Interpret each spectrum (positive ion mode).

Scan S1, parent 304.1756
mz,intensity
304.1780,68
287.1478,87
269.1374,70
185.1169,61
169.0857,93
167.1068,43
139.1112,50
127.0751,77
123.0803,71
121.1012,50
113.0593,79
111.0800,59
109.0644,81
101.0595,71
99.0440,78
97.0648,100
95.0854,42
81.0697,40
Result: No confident match or formula. It comes off at 14.2 min. Collision energy 32.

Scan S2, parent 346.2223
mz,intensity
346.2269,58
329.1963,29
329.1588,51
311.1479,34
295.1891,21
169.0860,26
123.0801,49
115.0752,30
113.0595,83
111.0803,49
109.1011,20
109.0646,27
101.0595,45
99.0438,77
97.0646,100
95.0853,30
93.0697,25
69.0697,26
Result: Not annotated. It comes off at 14.3 min. Collision energy 32.

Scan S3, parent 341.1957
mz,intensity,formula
341.1962,94,C18H29O6+ (precursor)
213.9224,36,
209.0777,47,
137.0956,43,C9H13O+
137.0575,49,
123.0801,83,
123.0411,36,
115.0749,39,C6H11O2+
113.0593,34,C6H9O2+
109.1010,62,C8H13+
109.0645,41,C7H9O+
107.0852,35,C8H11+
101.0594,36,C5H9O2+
99.0438,45,C5H7O2+
97.0647,100,C6H9O+
95.0854,66,C7H11+
81.0698,38,C6H9+
69.0696,31,C5H9+
Result: Ion formula C18H29O6+; adduct and structure open. Another ion of the same compound would help confirm this. Confidence 0.91. It comes off at 14.5 min. Collision energy 32.

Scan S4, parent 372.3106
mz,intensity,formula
355.2826,32,C21H39O4+ (loss of NH3)
337.2716,44,C21H37O3+ (loss of H2O + NH3)
300.9912,19,
263.2371,100,C18H31O+ (loss of C3H11NO3)
245.2257,39,C18H29+ (loss of C3H13NO4)
215.0743,30,
123.1161,33,
123.0800,27,
121.1007,29,
111.0436,19,C6H7O2+
109.1011,50,C8H13+
107.0849,28,C8H11+
95.0850,59,C7H11+
93.0695,20,C7H9+
83.0853,21,C6H11+
81.0698,49,C6H9+
69.0696,30,C5H9+
67.0540,42,C5H7+
Result: Lipid MG 18:2 (C21H38O4, [M+NH4]+); chains and positions are not fixed. Confidence 0.95. It comes off at 14.6 min. Collision energy 32.

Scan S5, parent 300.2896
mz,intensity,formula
283.2616,100,C18H35O2+ (loss of NH3)
283.1530,90,
265.2512,62,C18H33O+ (loss of H2O + NH3)
265.2146,37,
265.1424,56,
179.1065,56,
123.0799,54,
121.1009,42,
109.1007,52,C8H13+ (loss of C10H25NO2)
107.0853,37,C8H11+ (loss of C10H27NO2)
97.0648,58,C6H9O+
95.0855,88,C7H11+
83.0855,56,C6H11+
81.0697,56,C6H9+
71.0855,53,C5H11+
69.0700,74,C5H9+
62.0600,36,
57.0699,65,C4H9+
Result: Ion formula C18H38NO2+; adduct and structure open. Confidence 1.00. It comes off at 14.7 min. Collision energy 32.

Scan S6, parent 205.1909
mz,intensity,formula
205.1908,100,C10H25N2O2+ (precursor)
188.1641,58,C10H22NO2+ (loss of NH3)
187.1480,9,
171.1488,10,C9H19N2O+ (loss of CH6O)
159.1161,8,
149.0232,15,
145.1010,9,
134.1173,24,C6H16NO2+ (loss of C4H9N)
130.1224,13,C7H16NO+ (loss of C3H9NO)
128.1067,16,C7H14NO+ (loss of C3H11NO)
126.1275,17,C8H16N+ (loss of C2H9NO2)
121.1010,9,
114.0912,19,
107.0854,8,C8H11+ (loss of C2H14N2O2)
95.0854,10,C7H11+ (loss of C3H14N2O2)
86.0961,8,C5H12N+ (loss of C5H13NO2)
72.0807,48,C4H10N+ (loss of C6H15NO2)
55.0543,8,C4H7+ (loss of C6H18N2O2)
Result: Ion formula C10H25N2O2+; adduct and structure open. Likely class: Organonitrogen compounds. Confidence 0.97. It comes off at 14.7 min. Collision energy 32.

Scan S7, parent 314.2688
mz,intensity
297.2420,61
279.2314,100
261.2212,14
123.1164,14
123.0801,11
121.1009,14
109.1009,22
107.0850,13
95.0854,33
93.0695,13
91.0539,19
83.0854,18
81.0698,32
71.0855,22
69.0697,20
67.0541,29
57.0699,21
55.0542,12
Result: Not annotated. It comes off at 14.7 min. Collision energy 32.

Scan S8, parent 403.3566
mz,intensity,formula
385.3459,100,C27H45O+ (loss of H2O)
367.3353,45,C27H43+ (loss of 2 H2O)
177.1270,8,C12H17O+
173.1322,9,C13H17+
161.1326,8,C12H17+
159.1160,20,C12H15+
145.1013,8,C11H13+
133.1013,11,C10H13+
119.0856,9,C9H11+
109.1012,9,C8H13+
105.0697,13,C8H9+
95.0854,17,C7H11+
93.0697,9,C7H9+
81.0699,17,C6H9+
71.0855,11,C5H11+
69.0699,12,C5H9+
67.0542,10,C5H7+
57.0699,9,C4H9+
Result: Likely formula C27H46O2 ([M+H]+, ion C27H47O2+). Likely class: Steroids and steroid derivatives. Confidence 0.81. It comes off at 14.8 min. Collision energy 32.
Chance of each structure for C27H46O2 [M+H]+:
- CC(C)CCCC(C)C1CCC2C3CC4OC45CC(O)CCC5(C)C3CCC12C (0.15)
- 4beta-hydroxy-cholesterol (LMST01010014), CC(C)CCCC(C)C1CCC2C3CC=C4C(O)C(O)CCC4(C)C3CCC12C (0.12)
- 5Alpha-Cholestan-3Beta-Ol-6-One, CC(C)CCCC(C)C1CCC2C3CC(=O)C4CC(O)CCC4(C)C3CCC12C (0.07)
- CC(C)CCCC(C)C1CC(O)C2C3=C(CCC12C)C1(C)CCC(O)CC1CC3 (0.05)
- CC(C)CCCC(C)C1CCC2C3CC(=O)C4CCC(O)CC4(C)C3CCC12C (0.03)
- not listed (0.58)

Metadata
Species: Mus musculus
MS platform: Thermo Q Exactive HF hybrid Orbitrap
Medium: standard chow diet
Material: liver
Data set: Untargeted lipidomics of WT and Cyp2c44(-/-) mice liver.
